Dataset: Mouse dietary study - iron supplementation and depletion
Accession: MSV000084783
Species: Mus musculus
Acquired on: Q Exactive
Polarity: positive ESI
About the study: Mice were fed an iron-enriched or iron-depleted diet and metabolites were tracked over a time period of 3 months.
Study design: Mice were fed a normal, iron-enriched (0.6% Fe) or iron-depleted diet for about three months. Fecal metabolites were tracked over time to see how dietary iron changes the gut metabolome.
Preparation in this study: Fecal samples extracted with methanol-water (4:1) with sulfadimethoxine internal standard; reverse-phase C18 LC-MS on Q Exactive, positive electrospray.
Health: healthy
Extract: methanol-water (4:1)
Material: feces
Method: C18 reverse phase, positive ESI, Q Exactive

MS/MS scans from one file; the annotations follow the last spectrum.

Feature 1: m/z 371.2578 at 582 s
107.0859 <5%> "C8H11+"
119.0852 <3%> "C9H11+"
131.0861 <3%> "C10H11+"
159.1168 <4%> "C12H15+"
187.0800 <3%>
199.1495 <3%> "C15H19+"
211.1480 <5%> "C16H19+"
227.1427 <3%> "C16H19O+"
229.1592 <4%> "C16H21O+"
252.1878 <3%> "C19H24+•"
259.1696 <5%> "C17H23O2+"
305.7080 <5%>
305.7417 <9%>
305.7699 <4%>
335.2378 <13%> "C24H31O+ (loss of 2 H2O)"
353.2476 <31%> "C24H33O2+ (loss of H2O)"
371.2581 <100%> "C24H35O3+ (precursor)"
Feature 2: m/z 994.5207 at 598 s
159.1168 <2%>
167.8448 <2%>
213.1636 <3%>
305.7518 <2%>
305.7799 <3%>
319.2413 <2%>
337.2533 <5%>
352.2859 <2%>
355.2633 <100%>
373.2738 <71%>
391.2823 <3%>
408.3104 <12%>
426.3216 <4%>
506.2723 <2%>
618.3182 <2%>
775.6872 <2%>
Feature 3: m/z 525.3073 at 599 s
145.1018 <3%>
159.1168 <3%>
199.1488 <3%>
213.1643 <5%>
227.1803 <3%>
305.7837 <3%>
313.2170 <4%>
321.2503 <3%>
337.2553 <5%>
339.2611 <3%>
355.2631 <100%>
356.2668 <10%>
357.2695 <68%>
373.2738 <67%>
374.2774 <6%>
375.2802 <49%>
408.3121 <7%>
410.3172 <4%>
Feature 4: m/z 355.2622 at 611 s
81.0705 <4%> "C6H9+"
105.0704 <4%> "C8H9+"
107.0857 <4%> "C8H11+"
109.1019 <4%> "C8H13+"
133.1014 <5%> "C10H13+"
145.1011 <8%> "C11H13+"
157.1004 <4%>
159.1165 <11%> "C12H15+"
161.1325 <4%> "C12H17+"
199.1487 <6%> "C15H19+"
213.1637 <11%> "C16H21+"
227.1796 <4%> "C17H23+"
241.1953 <5%> "C18H25+"
305.6653 <4%>
305.7131 <9%>
305.7464 <5%>
337.2516 <4%> "C24H33O+ (loss of H2O)"
355.2632 <100%> "C24H35O2+ (precursor)"

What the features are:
1 (371.2578): The ion is C24H35O3+. Likely class: Steroids and steroid derivatives. Estimated probability 1.00.
2 (994.5207): Unassigned.
3 (525.3073): Unknown.
4 (355.2622): The ion is C24H35O2+. Likely class: Steroids and steroid derivatives. May be an in-source fragment.
